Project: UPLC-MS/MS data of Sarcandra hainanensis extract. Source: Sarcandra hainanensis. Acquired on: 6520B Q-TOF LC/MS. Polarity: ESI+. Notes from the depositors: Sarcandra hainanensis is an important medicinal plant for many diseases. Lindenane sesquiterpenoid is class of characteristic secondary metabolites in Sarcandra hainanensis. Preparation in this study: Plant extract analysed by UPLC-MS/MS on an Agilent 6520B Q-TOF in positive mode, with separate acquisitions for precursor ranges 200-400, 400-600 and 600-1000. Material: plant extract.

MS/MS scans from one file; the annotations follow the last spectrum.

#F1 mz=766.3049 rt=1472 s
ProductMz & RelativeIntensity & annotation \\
699.241 & 6 & C39H39O12+ loss of CH9NO2 \\
467.182 & 2 &  \\
450.175 & 2 &  \\
449.172 & 4 & C30H25O4+ \\
439.191 & 3 &  \\
421.180 & 4 &  \\
393.180 & 4 &  \\
243.100 & 14 & C15H15O3+ \\
241.085 & 6 & C15H13O3+ \\
239.103 & 2 &  \\
237.086 & 3 &  \\
227.100 & 3 &  \\
226.093 & 17 &  \\
225.261 & 2 &  \\
225.090 & 100 &  \\
224.081 & 2 &  \\
223.074 & 13 & C15H11O2+ \\
215.105 & 4 & C14H15O2+ \\
214.092 & 2 &  \\
213.088 & 5 &  \\
211.093 & 3 &  \\
201.091 & 6 & C13H13O2+ \\
199.075 & 3 &  \\
198.098 & 3 &  \\
197.094 & 19 & C14H13O+ \\
185.095 & 3 &  \\
184.079 & 3 &  \\
183.080 & 15 & C13H11O+ \\
171.079 & 2 &  \\
169.099 & 4 &  \\
157.098 & 3 &  \\
155.082 & 3 &  \\
119.084 & 4 &  \\
99.044 & 8 & C5H7O2+ \\
89.023 & 2 &  \\
81.034 & 3 &  \\
#F2 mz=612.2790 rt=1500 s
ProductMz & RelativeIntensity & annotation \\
499.203 & 2 &  \\
486.195 & 2 &  \\
485.194 & 7 & C30H29O6+ \\
475.208 & 2 &  \\
468.180 & 4 &  \\
467.184 & 14 & C30H27O5+ \\
449.167 & 4 &  \\
439.191 & 5 & C22H31O9+ \\
421.172 & 2 &  \\
393.187 & 2 &  \\
322.132 & 10 &  \\
321.134 & 34 &  \\
303.117 & 4 & C24H15+ \\
276.129 & 5 &  \\
275.126 & 23 & C16H19O4+ \\
261.109 & 12 & C15H17O4+ \\
245.112 & 2 &  \\
244.103 & 15 &  \\
243.209 & 4 & C18H27+ \\
243.099 & 100 & C15H15O3+ \\
242.091 & 3 &  \\
241.085 & 9 & C15H13O3+ \\
226.095 & 10 &  \\
225.089 & 46 &  \\
223.072 & 3 &  \\
215.104 & 10 & C14H15O2+ \\
214.094 & 5 &  \\
213.090 & 31 & C14H13O2+ \\
201.086 & 4 &  \\
197.097 & 8 &  \\
184.081 & 3 &  \\
183.078 & 27 &  \\
171.079 & 3 &  \\
169.101 & 5 & C13H13+ \\
155.086 & 2 &  \\
111.091 & 4 &  \\
#F3 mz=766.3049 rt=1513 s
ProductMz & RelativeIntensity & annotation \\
766.300 & 13 & C40H48NO14+ precursor \\
719.257 & 8 &  \\
718.256 & 32 & C39H42O13+• \\
717.254 & 61 & C39H41O13+ loss of CH7NO \\
701.260 & 5 & C39H41O12+ loss of CH7NO2 \\
700.242 & 33 &  \\
699.241 & 68 & C39H39O12+ loss of CH9NO2 \\
681.230 & 12 & C39H37O11+ loss of CH11NO3 \\
583.226 & 6 & C35H35O8+ \\
565.227 & 7 & C28H37O12+ \\
555.187 & 6 &  \\
527.207 & 7 &  \\
486.192 & 6 &  \\
485.196 & 8 &  \\
476.168 & 7 & C27H26NO7+ \\
475.159 & 21 & C24H27O10+ \\
468.184 & 32 &  \\
467.182 & 94 & C30H27O5+ \\
457.196 & 14 & C29H29O5+ \\
449.171 & 19 & C30H25O4+ \\
440.196 & 6 &  \\
439.191 & 23 & C29H27O4+ \\
393.185 & 6 & C28H25O2+ \\
275.124 & 8 &  \\
244.101 & 6 &  \\
243.098 & 41 &  \\
241.085 & 12 & C15H13O3+ \\
239.100 & 6 &  \\
237.088 & 7 &  \\
226.091 & 17 &  \\
225.090 & 100 &  \\
223.079 & 15 & C8H15O7+ \\
215.103 & 6 &  \\
199.078 & 5 &  \\
183.081 & 8 & C13H11O+ \\
99.043 & 6 & C5H7O2+ \\
#F4 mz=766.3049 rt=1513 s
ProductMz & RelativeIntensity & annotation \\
717.251 & 6 & C39H41O13+ loss of CH7NO \\
700.235 & 4 & C38H38NO12+ loss of C2H10O2 \\
699.242 & 15 & C39H39O12+ loss of CH9NO2 \\
681.232 & 4 & C39H37O11+ loss of CH11NO3 \\
485.195 & 4 &  \\
475.156 & 8 & C24H27O10+ \\
468.186 & 6 &  \\
467.183 & 24 & C30H27O5+ \\
458.194 & 4 & C28H28NO5+ \\
457.190 & 7 & C18H33O13+ \\
450.174 & 4 &  \\
449.170 & 9 & C30H25O4+ \\
440.190 & 4 &  \\
439.189 & 10 & C29H27O4+ \\
421.170 & 5 & C18H29O11+ \\
411.194 & 3 &  \\
395.188 & 4 &  \\
393.178 & 4 &  \\
275.129 & 4 &  \\
244.103 & 5 &  \\
243.100 & 30 & C15H15O3+ \\
242.086 & 3 &  \\
241.087 & 6 &  \\
239.108 & 4 &  \\
237.089 & 3 &  \\
227.108 & 4 &  \\
226.094 & 17 &  \\
225.090 & 100 &  \\
224.077 & 4 &  \\
223.074 & 14 & C15H11O2+ \\
213.090 & 5 & C14H13O2+ \\
201.087 & 2 &  \\
197.097 & 8 & C14H13O+ \\
184.082 & 2 &  \\
183.080 & 12 & C13H11O+ \\
99.042 & 5 & C5H7O2+ \\
#F5 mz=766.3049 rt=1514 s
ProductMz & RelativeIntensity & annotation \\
699.236 & 3 &  \\
485.184 & 2 &  \\
467.181 & 6 & C30H27O5+ \\
449.168 & 3 &  \\
440.185 & 2 &  \\
439.193 & 3 &  \\
421.171 & 3 &  \\
411.191 & 3 &  \\
395.189 & 2 &  \\
393.182 & 2 &  \\
323.126 & 2 &  \\
243.099 & 15 & C15H15O3+ \\
241.087 & 8 &  \\
237.089 & 4 & C16H13O2+ \\
227.105 & 4 & C15H15O2+ \\
226.092 & 15 &  \\
225.271 & 2 &  \\
225.219 & 4 &  \\
225.089 & 100 &  \\
224.076 & 4 &  \\
223.073 & 16 & C15H11O2+ \\
215.103 & 5 &  \\
213.091 & 3 &  \\
211.082 & 3 &  \\
201.087 & 3 &  \\
199.071 & 2 &  \\
198.099 & 2 &  \\
197.093 & 16 &  \\
185.094 & 3 &  \\
184.084 & 3 &  \\
183.078 & 10 & C13H11O+ \\
169.100 & 5 & C13H13+ \\
155.082 & 4 &  \\
119.082 & 3 &  \\
99.045 & 8 & C5H7O2+ \\
83.050 & 2 &  \\
#F6 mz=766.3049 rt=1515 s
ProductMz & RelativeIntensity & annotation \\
717.263 & 3 &  \\
700.246 & 4 &  \\
699.235 & 11 & C39H39O12+ loss of CH9NO2 \\
681.231 & 6 & C39H37O11+ loss of CH11NO3 \\
565.219 & 4 &  \\
485.203 & 3 &  \\
475.161 & 5 &  \\
468.188 & 8 &  \\
467.184 & 23 & C30H27O5+ \\
457.185 & 6 & C25H29O8+ \\
450.180 & 3 &  \\
449.171 & 7 & C30H25O4+ \\
440.199 & 3 &  \\
439.190 & 12 & C29H27O4+ \\
421.174 & 7 &  \\
393.178 & 3 &  \\
323.125 & 3 &  \\
275.129 & 2 &  \\
244.106 & 4 &  \\
243.182 & 2 &  \\
243.099 & 30 & C15H15O3+ \\
241.087 & 10 &  \\
239.096 & 3 &  \\
237.086 & 4 &  \\
227.101 & 4 &  \\
226.093 & 20 &  \\
225.261 & 2 &  \\
225.090 & 100 &  \\
223.073 & 14 & C15H11O2+ \\
215.108 & 3 &  \\
213.083 & 4 &  \\
201.084 & 3 &  \\
197.093 & 6 &  \\
183.079 & 8 & C13H11O+ \\
119.083 & 4 &  \\
99.041 & 6 &  \\
#F7 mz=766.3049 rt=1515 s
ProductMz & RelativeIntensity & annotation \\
700.235 & 2 &  \\
699.243 & 4 &  \\
468.194 & 2 &  \\
467.184 & 5 & C30H27O5+ \\
449.170 & 5 & C30H25O4+ \\
439.186 & 3 &  \\
421.174 & 3 &  \\
411.191 & 2 &  \\
395.196 & 2 &  \\
393.180 & 4 &  \\
323.130 & 3 &  \\
275.126 & 2 &  \\
249.118 & 2 &  \\
244.101 & 2 &  \\
243.100 & 12 & C15H15O3+ \\
242.081 & 2 &  \\
241.087 & 11 &  \\
237.086 & 2 &  \\
227.101 & 5 &  \\
226.095 & 16 &  \\
225.089 & 100 &  \\
224.079 & 4 &  \\
223.075 & 15 & C15H11O2+ \\
215.105 & 4 & C14H15O2+ \\
213.089 & 3 &  \\
211.078 & 3 &  \\
201.095 & 4 &  \\
198.095 & 2 &  \\
197.094 & 20 & C14H13O+ \\
183.079 & 13 & C13H11O+ \\
169.099 & 4 & C13H13+ \\
157.097 & 3 &  \\
155.087 & 3 &  \\
119.085 & 4 &  \\
105.070 & 2 &  \\
99.043 & 3 &  \\
#F8 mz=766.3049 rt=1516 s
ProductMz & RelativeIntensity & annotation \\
731.281 & 7 &  \\
719.259 & 8 &  \\
718.252 & 33 &  \\
717.382 & 9 &  \\
717.250 & 72 & C39H41O13+ loss of CH7NO \\
701.238 & 8 &  \\
700.244 & 27 &  \\
699.240 & 78 & C39H39O12+ loss of CH9NO2 \\
681.226 & 9 & C39H37O11+ loss of CH11NO3 \\
671.238 & 7 &  \\
565.214 & 7 &  \\
527.203 & 7 & C32H31O7+ \\
475.157 & 23 & C24H27O10+ \\
469.184 & 7 & C26H29O8+ \\
468.187 & 22 &  \\
467.183 & 74 & C30H27O5+ \\
458.200 & 7 & C21H32NO10+ \\
457.185 & 16 & C25H29O8+ \\
450.169 & 6 & C29H24NO4+ \\
449.170 & 18 & C30H25O4+ \\
440.188 & 7 &  \\
439.187 & 20 & C29H27O4+ \\
421.176 & 8 & C29H25O3+ \\
393.174 & 6 & C17H29O10+ \\
323.124 & 5 & C20H19O4+ \\
275.128 & 12 & C16H19O4+ \\
244.105 & 7 &  \\
243.099 & 30 & C15H15O3+ \\
241.088 & 10 & C18H11N+• \\
237.094 & 6 &  \\
226.096 & 14 &  \\
225.089 & 100 &  \\
223.074 & 19 & C15H11O2+ \\
215.099 & 7 &  \\
183.078 & 6 & C13H11O+ \\
99.043 & 6 & C5H7O2+ \\
#F9 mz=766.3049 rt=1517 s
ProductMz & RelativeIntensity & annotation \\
717.248 & 4 &  \\
700.235 & 7 & C38H38NO12+ loss of C2H10O2 \\
699.248 & 8 &  \\
565.221 & 5 & C28H37O12+ \\
485.190 & 3 &  \\
475.155 & 3 &  \\
468.186 & 6 &  \\
467.184 & 22 & C30H27O5+ \\
457.176 & 7 &  \\
449.175 & 8 & C30H25O4+ \\
440.189 & 4 &  \\
439.190 & 7 & C29H27O4+ \\
421.175 & 6 & C29H25O3+ \\
411.185 & 3 &  \\
394.186 & 3 &  \\
393.188 & 4 & C21H29O7+ \\
323.121 & 3 &  \\
275.125 & 4 &  \\
244.106 & 6 &  \\
243.101 & 24 & C15H15O3+ \\
241.087 & 6 &  \\
239.101 & 3 &  \\
237.085 & 4 &  \\
227.106 & 4 & C15H15O2+ \\
226.091 & 14 &  \\
225.217 & 4 &  \\
225.089 & 100 &  \\
224.078 & 3 &  \\
223.075 & 16 & C15H11O2+ \\
213.093 & 3 &  \\
199.075 & 3 &  \\
197.096 & 4 &  \\
183.078 & 10 & C13H11O+ \\
169.100 & 2 &  \\
119.082 & 4 &  \\
99.044 & 10 & C5H7O2+ \\
#F10 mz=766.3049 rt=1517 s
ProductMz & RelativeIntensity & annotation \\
699.238 & 3 &  \\
467.183 & 5 & C30H27O5+ \\
449.171 & 3 &  \\
439.183 & 5 &  \\
421.181 & 3 &  \\
411.184 & 2 &  \\
393.185 & 3 &  \\
277.122 & 2 &  \\
244.102 & 3 &  \\
243.100 & 19 & C15H15O3+ \\
242.093 & 2 &  \\
241.083 & 6 & C15H13O3+ \\
239.106 & 4 &  \\
237.087 & 3 &  \\
227.103 & 6 &  \\
226.092 & 16 &  \\
225.260 & 2 &  \\
225.214 & 4 &  \\
225.089 & 100 &  \\
224.080 & 4 &  \\
223.074 & 14 & C15H11O2+ \\
215.113 & 4 &  \\
213.087 & 3 &  \\
211.072 & 2 &  \\
201.090 & 3 &  \\
199.084 & 3 &  \\
197.095 & 11 & C14H13O+ \\
183.079 & 13 & C13H11O+ \\
181.095 & 2 &  \\
179.083 & 3 &  \\
169.100 & 6 & C13H13+ \\
167.086 & 2 &  \\
155.086 & 3 &  \\
105.067 & 2 &  \\
99.043 & 8 & C5H7O2+ \\
83.049 & 2 &  \\
#F11 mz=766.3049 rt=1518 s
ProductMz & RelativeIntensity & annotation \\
719.250 & 7 &  \\
718.247 & 49 & C38H40NO13+ loss of C2H8O \\
717.249 & 62 & C39H41O13+ loss of CH7NO \\
701.237 & 10 &  \\
700.239 & 32 & C38H38NO12+ loss of C2H10O2 \\
699.240 & 85 & C39H39O12+ loss of CH9NO2 \\
681.233 & 13 & C39H37O11+ loss of CH11NO3 \\
601.194 & 6 &  \\
565.231 & 9 &  \\
555.204 & 11 & C26H35O13+ \\
547.207 & 6 &  \\
527.207 & 12 &  \\
485.191 & 10 & C30H29O6+ \\
476.159 & 9 &  \\
475.152 & 22 &  \\
468.186 & 27 &  \\
467.181 & 79 & C30H27O5+ \\
457.185 & 24 & C25H29O8+ \\
449.167 & 17 & C22H27NO9+• \\
439.187 & 21 & C29H27O4+ \\
393.195 & 6 &  \\
323.137 & 8 &  \\
275.125 & 16 & C16H19O4+ \\
243.101 & 35 & C15H15O3+ \\
241.083 & 11 & C15H13O3+ \\
237.087 & 7 &  \\
227.102 & 8 &  \\
226.093 & 11 &  \\
225.156 & 9 &  \\
225.088 & 100 &  \\
224.081 & 6 &  \\
223.072 & 23 &  \\
183.074 & 6 &  \\
121.099 & 7 &  \\
111.089 & 6 &  \\
99.048 & 7 &  \\
#F12 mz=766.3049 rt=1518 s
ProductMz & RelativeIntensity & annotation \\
717.249 & 5 & C39H41O13+ loss of CH7NO \\
700.246 & 9 &  \\
699.238 & 10 & C39H39O12+ loss of CH9NO2 \\
681.219 & 3 &  \\
566.211 & 3 &  \\
565.217 & 4 &  \\
485.193 & 3 &  \\
475.165 & 3 &  \\
468.182 & 9 & C22H30NO10+ \\
467.185 & 26 &  \\
458.202 & 4 &  \\
457.192 & 5 &  \\
457.135 & 4 &  \\
449.170 & 8 & C30H25O4+ \\
440.197 & 6 &  \\
439.189 & 11 & C29H27O4+ \\
421.184 & 5 & C22H29O8+ \\
411.185 & 4 & C17H31O11+ \\
393.181 & 3 &  \\
323.127 & 4 &  \\
275.122 & 3 &  \\
244.101 & 4 &  \\
243.099 & 28 & C15H15O3+ \\
241.088 & 12 & C18H11N+• \\
239.099 & 5 &  \\
237.088 & 3 &  \\
227.102 & 5 &  \\
226.094 & 19 &  \\
225.090 & 100 &  \\
224.074 & 3 &  \\
223.072 & 14 &  \\
215.104 & 6 & C14H15O2+ \\
201.083 & 4 &  \\
197.100 & 5 & C7H17O6+ \\
183.080 & 6 & C13H11O+ \\
99.044 & 9 & C5H7O2+ \\
#F13 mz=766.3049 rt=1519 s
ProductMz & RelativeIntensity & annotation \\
699.241 & 5 & C39H39O12+ loss of CH9NO2 \\
671.234 & 2 &  \\
468.190 & 3 &  \\
467.177 & 4 &  \\
449.169 & 4 & C30H25O4+ \\
439.184 & 4 &  \\
421.179 & 3 &  \\
411.182 & 2 &  \\
393.173 & 5 & C17H29O10+ \\
277.122 & 3 &  \\
247.123 & 2 &  \\
244.103 & 3 &  \\
243.101 & 13 & C15H15O3+ \\
241.087 & 3 &  \\
239.107 & 2 &  \\
237.084 & 3 &  \\
227.103 & 2 &  \\
226.094 & 17 &  \\
225.261 & 3 &  \\
225.090 & 100 &  \\
224.076 & 4 &  \\
223.074 & 12 & C15H11O2+ \\
215.106 & 5 & C14H15O2+ \\
213.087 & 4 &  \\
201.090 & 4 &  \\
199.081 & 2 &  \\
198.101 & 2 &  \\
197.095 & 19 & C14H13O+ \\
184.075 & 2 &  \\
183.078 & 9 & C13H11O+ \\
169.094 & 2 &  \\
155.086 & 4 &  \\
143.090 & 2 &  \\
119.084 & 3 &  \\
105.065 & 3 &  \\
99.043 & 4 & C5H7O2+ \\
#F14 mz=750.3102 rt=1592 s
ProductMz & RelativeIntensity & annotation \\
750.315 & 15 & C40H48NO13+ precursor \\
715.270 & 5 & C40H43O12+ loss of H2O + NH3 \\
703.264 & 10 &  \\
702.256 & 43 & C38H40NO12+ loss of C2H8O \\
701.255 & 77 & C39H41O12+ loss of CH7NO \\
685.248 & 8 &  \\
684.244 & 24 & C38H38NO11+ loss of C2H10O2 \\
683.247 & 54 & C39H39O11+ loss of CH9NO2 \\
666.243 & 5 &  \\
665.244 & 9 &  \\
566.222 & 5 & C27H36NO12+ \\
565.212 & 8 &  \\
539.199 & 17 & C25H33NO12+• \\
468.186 & 30 & C22H30NO10+ \\
467.179 & 85 & C30H27O5+ \\
460.163 & 6 &  \\
459.161 & 29 & C24H27O9+ \\
450.177 & 7 &  \\
449.174 & 19 & C30H25O4+ \\
442.155 & 7 & C16H28NO13+ \\
441.158 & 14 & C17H29O13+ \\
440.196 & 7 &  \\
439.187 & 30 & C29H27O4+ \\
421.175 & 6 & C29H25O3+ \\
393.181 & 7 & C28H25O2+ \\
323.122 & 5 &  \\
244.105 & 9 &  \\
243.099 & 39 & C15H15O3+ \\
241.086 & 7 & C15H13O3+ \\
239.103 & 7 &  \\
237.092 & 7 &  \\
226.093 & 15 &  \\
225.089 & 100 &  \\
224.076 & 6 &  \\
223.073 & 18 & C15H11O2+ \\
59.063 & 7 &  \\
#F15 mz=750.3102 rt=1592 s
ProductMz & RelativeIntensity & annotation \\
701.258 & 3 &  \\
684.243 & 6 & C38H38NO11+ loss of C2H10O2 \\
683.245 & 8 & C39H39O11+ loss of CH9NO2 \\
665.235 & 4 & C39H37O10+ loss of CH11NO3 \\
565.217 & 3 &  \\
468.187 & 6 &  \\
467.184 & 18 & C30H27O5+ \\
459.165 & 3 &  \\
450.176 & 3 &  \\
449.172 & 7 & C30H25O4+ \\
441.160 & 5 & C17H29O13+ \\
440.191 & 3 &  \\
439.187 & 9 & C29H27O4+ \\
421.176 & 3 &  \\
411.197 & 3 &  \\
393.182 & 4 &  \\
323.128 & 4 &  \\
244.103 & 5 &  \\
243.099 & 26 & C15H15O3+ \\
241.084 & 8 & C15H13O3+ \\
239.106 & 3 &  \\
237.088 & 4 &  \\
227.104 & 3 &  \\
226.093 & 12 &  \\
225.215 & 4 &  \\
225.089 & 100 &  \\
223.078 & 10 & C8H15O7+ \\
215.105 & 3 &  \\
213.090 & 4 & C14H13O2+ \\
199.075 & 4 &  \\
197.096 & 9 & C14H13O+ \\
183.080 & 6 & C13H11O+ \\
169.101 & 3 &  \\
119.086 & 2 &  \\
100.045 & 2 &  \\
99.044 & 7 & C5H7O2+ \\
#F16 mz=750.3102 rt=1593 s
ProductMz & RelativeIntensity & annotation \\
683.244 & 4 & C39H39O11+ loss of CH9NO2 \\
468.188 & 2 &  \\
467.185 & 6 & C30H27O5+ \\
450.174 & 2 &  \\
449.172 & 4 & C30H25O4+ \\
439.189 & 3 &  \\
421.178 & 4 & C29H25O3+ \\
411.195 & 3 &  \\
395.206 & 2 &  \\
393.176 & 2 &  \\
255.099 & 2 &  \\
244.102 & 3 &  \\
243.101 & 10 & C15H15O3+ \\
242.085 & 2 &  \\
241.086 & 7 & C15H13O3+ \\
239.109 & 2 &  \\
237.090 & 4 &  \\
227.103 & 6 &  \\
226.091 & 19 &  \\
225.265 & 2 &  \\
225.210 & 4 &  \\
225.089 & 100 &  \\
224.077 & 3 &  \\
223.075 & 10 & C15H11O2+ \\
215.107 & 4 &  \\
213.088 & 7 & C14H13O2+ \\
201.092 & 3 &  \\
199.077 & 2 &  \\
198.095 & 2 &  \\
197.094 & 22 & C14H13O+ \\
185.098 & 2 &  \\
183.080 & 9 & C13H11O+ \\
169.099 & 4 &  \\
155.086 & 3 &  \\
119.087 & 3 &  \\
99.044 & 7 & C5H7O2+ \\
#F17 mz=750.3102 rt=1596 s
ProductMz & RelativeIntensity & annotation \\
750.310 & 7 & C40H48NO13+ precursor \\
715.274 & 7 & C40H43O12+ loss of H2O + NH3 \\
703.262 & 10 &  \\
702.261 & 35 & C39H42O12+• \\
701.254 & 90 & C39H41O12+ loss of CH7NO \\
685.249 & 10 &  \\
684.247 & 29 &  \\
683.243 & 67 & C39H39O11+ loss of CH9NO2 \\
666.231 & 5 & C38H36NO10+ loss of C2H12O3 \\
665.236 & 9 & C39H37O10+ loss of CH11NO3 \\
565.220 & 8 &  \\
539.204 & 10 & C33H31O7+ \\
485.191 & 7 & C30H29O6+ \\
468.185 & 21 &  \\
467.184 & 74 & C30H27O5+ \\
460.166 & 8 &  \\
459.163 & 25 & C24H27O9+ \\
457.195 & 8 & C29H29O5+ \\
450.175 & 5 &  \\
449.172 & 17 & C30H25O4+ \\
441.153 & 15 & C24H25O8+ \\
440.193 & 8 &  \\
439.187 & 30 & C29H27O4+ \\
421.179 & 9 & C29H25O3+ \\
393.181 & 7 & C28H25O2+ \\
275.124 & 6 &  \\
243.100 & 36 & C15H15O3+ \\
241.085 & 11 & C15H13O3+ \\
239.103 & 9 &  \\
237.092 & 7 &  \\
227.104 & 5 &  \\
226.093 & 14 &  \\
225.089 & 100 &  \\
223.073 & 18 & C15H11O2+ \\
119.085 & 4 & C9H11+ \\
99.043 & 9 & C5H7O2+ \\
#F18 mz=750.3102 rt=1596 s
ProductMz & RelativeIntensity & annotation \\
701.257 & 3 &  \\
684.248 & 6 &  \\
683.243 & 13 & C39H39O11+ loss of CH9NO2 \\
665.230 & 3 &  \\
565.220 & 2 &  \\
468.188 & 6 &  \\
467.181 & 17 & C30H27O5+ \\
459.163 & 3 &  \\
450.175 & 3 &  \\
449.171 & 9 & C30H25O4+ \\
441.152 & 5 & C24H25O8+ \\
440.192 & 2 &  \\
439.187 & 8 & C29H27O4+ \\
421.177 & 4 &  \\
411.192 & 3 &  \\
393.183 & 5 & C28H25O2+ \\
323.128 & 3 &  \\
244.106 & 3 &  \\
243.100 & 22 & C15H15O3+ \\
241.085 & 8 & C15H13O3+ \\
239.102 & 2 &  \\
237.088 & 3 &  \\
227.104 & 4 & C15H15O2+ \\
226.092 & 16 &  \\
225.260 & 2 &  \\
225.089 & 100 &  \\
224.078 & 2 &  \\
223.074 & 13 & C15H11O2+ \\
215.107 & 3 &  \\
213.090 & 3 &  \\
199.074 & 3 &  \\
197.095 & 7 & C14H13O+ \\
183.080 & 6 & C13H11O+ \\
169.102 & 3 &  \\
119.084 & 2 &  \\
99.044 & 6 & C5H7O2+ \\

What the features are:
F1 (766.3049): Likely formula C40H44O14 ([M+NH4]+, ion C40H48NO14+).
F2 (612.2790): Composition C33H42NO10+; not identified further. Confidence 0.91.
F3 (766.3049): Composition C40H48NO14+; not identified further. Confidence 0.93.
F4 (766.3049): Likely formula C40H44O14 ([M+NH4]+, ion C40H48NO14+). Class: Prenol lipids.
F5 (766.3049): Likely formula C40H44O14 ([M+NH4]+, ion C40H48NO14+). Class: Prenol lipids.
F6 (766.3049): Likely formula C40H44O14 ([M+NH4]+, ion C40H48NO14+). Class: Prenol lipids. Confidence 0.93.
F7 (766.3049): Likely formula C40H44O14 ([M+NH4]+, ion C40H48NO14+). Class: Prenol lipids.
F8 (766.3049): Likely formula C40H44O14 ([M+NH4]+, ion C40H48NO14+). Class: Prenol lipids. Confidence 0.92.
F9 (766.3049): Likely formula C40H44O14 ([M+NH4]+, ion C40H48NO14+). Class: Prenol lipids. Confidence 0.94.
F10 (766.3049): Likely formula C40H44O14 ([M+NH4]+, ion C40H48NO14+). Class: Prenol lipids.
F11 (766.3049): Composition C40H48NO14+; not identified further. Class: Prenol lipids.
F12 (766.3049): Likely formula C40H44O14 ([M+NH4]+, ion C40H48NO14+). Class: Prenol lipids. Confidence 0.93.
F13 (766.3049): Likely formula C40H44O14 ([M+NH4]+, ion C40H48NO14+). Class: Prenol lipids. Confidence 0.93.
F14 (750.3102): Composition C40H48NO13+; not identified further.
F15 (750.3102): Likely formula C40H44O13 ([M+NH4]+, ion C40H48NO13+).
F16 (750.3102): Likely formula C40H44O13 ([M+NH4]+, ion C40H48NO13+). Class: Prenol lipids.
F17 (750.3102): Likely formula C40H44O13 ([M+NH4]+, ion C40H48NO13+).
F18 (750.3102): Likely formula C40H44O13 ([M+NH4]+, ion C40H48NO13+). Class: Prenol lipids.
